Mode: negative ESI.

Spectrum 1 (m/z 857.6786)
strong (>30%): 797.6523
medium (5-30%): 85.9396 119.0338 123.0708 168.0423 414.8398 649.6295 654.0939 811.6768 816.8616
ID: Fragments are those of a sphingomyelin. Mass fits SM 42:2;O2, C47H93N2O6P, as [M+HCOO]-. RT 12.2 min. Energy setting: 25.

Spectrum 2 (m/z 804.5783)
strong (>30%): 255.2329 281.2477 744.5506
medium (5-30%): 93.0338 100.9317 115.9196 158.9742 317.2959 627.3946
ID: Level 3: PC 16:0_18:1 | C42H82NO8P | [M+HCOO]-. RT 12.3 min. Energy setting: 25.

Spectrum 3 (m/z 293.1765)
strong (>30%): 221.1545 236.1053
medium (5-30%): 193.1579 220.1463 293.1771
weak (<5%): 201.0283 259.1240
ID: Likely formula C17H26O4 ([M-H]-, ion C17H25O4-). RT 12.3 min. Energy setting: 25.
Candidates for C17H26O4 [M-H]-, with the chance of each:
- CC(C)(C)C1=CC(O)(CCC(=O)O)C=C(C(C)(C)C)C1=O 37%
- CCOC(=O)C1=CC(O)(C(C)(C)C)C(=O)C(C(C)(C)C)=C1 4%
- (3,5-ditert-butyl-4-hydroxyphenyl) 3-hydroxypropanoate, CC(C)(C)c1cc(OC(=O)CCO)cc(C(C)(C)C)c1O 4%
- not listed 55%

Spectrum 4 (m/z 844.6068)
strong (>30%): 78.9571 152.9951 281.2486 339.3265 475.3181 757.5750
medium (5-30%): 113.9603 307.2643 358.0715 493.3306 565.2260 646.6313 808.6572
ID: Ion formula C46H87NO10P-; adduct and structure open. Class: Glycerophospholipids. RT 12.1 min. Energy setting: 25.

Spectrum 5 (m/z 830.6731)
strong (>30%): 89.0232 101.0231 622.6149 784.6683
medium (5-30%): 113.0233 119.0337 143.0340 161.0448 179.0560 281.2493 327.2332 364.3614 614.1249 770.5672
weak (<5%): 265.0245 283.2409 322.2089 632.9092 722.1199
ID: Ion formula C47H92NO10-; adduct and structure open. RT 12.3 min. Energy setting: 25.

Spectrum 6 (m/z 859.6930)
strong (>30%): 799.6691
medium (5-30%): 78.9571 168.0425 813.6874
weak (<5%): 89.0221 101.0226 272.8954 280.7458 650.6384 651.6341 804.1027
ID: Level 3: SM 42:1;O2 | C47H95N2O6P | [M+HCOO]-. RT 12.3 min. Energy setting: 25.

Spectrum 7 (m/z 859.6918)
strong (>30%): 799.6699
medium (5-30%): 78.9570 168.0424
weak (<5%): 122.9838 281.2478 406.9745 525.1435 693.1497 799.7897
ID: Fragments: 799.6699 C46H92N2O6P-, 168.0424 C4H11NO4P-. SM 42:1;O2, C47H95N2O6P, [M+HCOO]-; sphingomyelin by its class-specific fragments. RT 12.2 min. Energy setting: 25.

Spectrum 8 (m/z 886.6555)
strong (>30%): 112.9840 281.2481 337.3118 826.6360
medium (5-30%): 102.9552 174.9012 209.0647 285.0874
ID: Head-group and chain ions give phosphatidylcholine: PC 18:1_22:1, C48H92NO8P, [M+HCOO]-. RT 12.1 min. Energy setting: 25.

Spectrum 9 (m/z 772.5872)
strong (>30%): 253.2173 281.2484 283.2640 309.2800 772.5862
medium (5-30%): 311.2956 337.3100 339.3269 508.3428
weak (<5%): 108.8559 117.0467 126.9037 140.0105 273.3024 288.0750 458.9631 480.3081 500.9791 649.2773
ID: Fragment formulas: 309.2800 C20H37O2-, 281.2484 C18H33O2-. Level 3: PE 38:1 | C43H84NO8P | [M-H]-. Sum composition; the individual chains are not resolved. RT 12.1 min. Energy setting: 25.

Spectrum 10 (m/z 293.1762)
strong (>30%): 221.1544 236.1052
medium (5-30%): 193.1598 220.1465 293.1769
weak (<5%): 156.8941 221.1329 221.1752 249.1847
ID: Ion formula C17H25O4-; adduct and structure open. RT 12.0 min. Energy setting: 25.

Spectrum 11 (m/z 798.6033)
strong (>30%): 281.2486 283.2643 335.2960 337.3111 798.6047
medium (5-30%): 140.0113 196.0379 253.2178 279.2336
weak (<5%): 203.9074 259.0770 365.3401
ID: [M-H]- of PE 40:2, C45H86NO8P (rule-based lipid annotation). Only the total of carbons and double bonds is known. RT 12.2 min. Energy setting: 25.

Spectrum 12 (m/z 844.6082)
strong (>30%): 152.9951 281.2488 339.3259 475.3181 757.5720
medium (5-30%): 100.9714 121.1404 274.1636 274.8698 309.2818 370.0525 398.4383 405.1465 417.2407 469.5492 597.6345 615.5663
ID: Ion formula C46H87NO10P-; adduct and structure open. Class: Glycerophospholipids. RT 12.2 min. Energy setting: 25.

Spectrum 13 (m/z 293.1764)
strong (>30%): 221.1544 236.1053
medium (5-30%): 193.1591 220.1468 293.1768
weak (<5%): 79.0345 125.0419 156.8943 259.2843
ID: Likely formula C17H26O4 ([M-H]-, ion C17H25O4-). RT 12.2 min. Energy setting: 25.
Candidates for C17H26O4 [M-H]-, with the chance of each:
- CC(C)(C)C1=CC(O)(CCC(=O)O)C=C(C(C)(C)C)C1=O 36%
- CCOC(=O)C1=CC(O)(C(C)(C)C)C(=O)C(C(C)(C)C)=C1 4%
- (3,5-ditert-butyl-4-hydroxyphenyl) 3-hydroxypropanoate, CC(C)(C)c1cc(OC(=O)CCO)cc(C(C)(C)C)c1O 4%
- not listed 56%

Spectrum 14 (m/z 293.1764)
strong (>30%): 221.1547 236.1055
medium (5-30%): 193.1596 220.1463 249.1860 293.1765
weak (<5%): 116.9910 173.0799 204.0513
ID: Peaks explained: 249.1860 C16H25O2-, 221.1547 C14H21O2-, 193.1596 C13H21O-. Likely formula C17H26O4 ([M-H]-, ion C17H25O4-). RT 12.4 min. Energy setting: 25.
Candidates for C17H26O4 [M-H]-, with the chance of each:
- CC(C)(C)C1=CC(O)(CCC(=O)O)C=C(C(C)(C)C)C1=O 36%
- CCOC(=O)C1=CC(O)(C(C)(C)C)C(=O)C(C(C)(C)C)=C1 4%
- (3,5-ditert-butyl-4-hydroxyphenyl) 3-hydroxypropanoate, CC(C)(C)c1cc(OC(=O)CCO)cc(C(C)(C)C)c1O 4%
- not listed 56%

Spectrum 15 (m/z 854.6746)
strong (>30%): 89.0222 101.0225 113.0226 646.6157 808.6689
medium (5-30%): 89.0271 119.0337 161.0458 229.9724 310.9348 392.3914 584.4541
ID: Fragments: 808.6689 C48H90NO8-, 646.6157 C42H80NO3-, 161.0458 C6H9O5-. Ion formula C49H92NO10-; adduct and structure open. RT 12.2 min. Energy setting: 25.

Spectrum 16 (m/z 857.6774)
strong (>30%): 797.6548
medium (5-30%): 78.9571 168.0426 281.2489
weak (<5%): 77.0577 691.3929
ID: Level 3: SM 42:2;O2 | C47H93N2O6P | [M+HCOO]-. RT 12.0 min. Energy setting: 25.

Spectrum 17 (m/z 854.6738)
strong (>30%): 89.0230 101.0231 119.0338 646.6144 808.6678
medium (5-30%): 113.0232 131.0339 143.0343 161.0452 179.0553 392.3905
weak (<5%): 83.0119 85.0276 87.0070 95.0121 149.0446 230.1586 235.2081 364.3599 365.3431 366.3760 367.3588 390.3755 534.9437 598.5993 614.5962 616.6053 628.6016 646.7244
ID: Peaks explained: 808.6678 C48H90NO8-, 646.6144 C42H80NO3-. Ion formula C49H92NO10-; adduct and structure open. RT 12.1 min. Energy setting: 25.

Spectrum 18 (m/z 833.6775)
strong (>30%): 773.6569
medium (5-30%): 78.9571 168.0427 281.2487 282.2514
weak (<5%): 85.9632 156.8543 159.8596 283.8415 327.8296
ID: Assigned ions: 281.2487 C18H33O2-, 168.0427 C4H11NO4P-. Fragments are those of a sphingomyelin. Mass fits SM 40:0;O2, C45H93N2O6P, as [M+HCOO]-. RT 12.2 min. Energy setting: 25.

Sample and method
Sample origin: Homo sapiens
Instrument: Thermo Q Exactive Orbitrap
Study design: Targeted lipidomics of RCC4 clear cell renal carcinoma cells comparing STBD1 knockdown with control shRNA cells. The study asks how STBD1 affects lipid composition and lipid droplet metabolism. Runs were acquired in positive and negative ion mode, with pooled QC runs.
Extract: methanol-chloroform lipid extraction
Material: renal cancer cells
Strain: RCC4
Genotype: STBD1 knockdown (shSTBD1)
Medium: DMEM with 10% fetal bovine serum
Method: negative ion mode
Data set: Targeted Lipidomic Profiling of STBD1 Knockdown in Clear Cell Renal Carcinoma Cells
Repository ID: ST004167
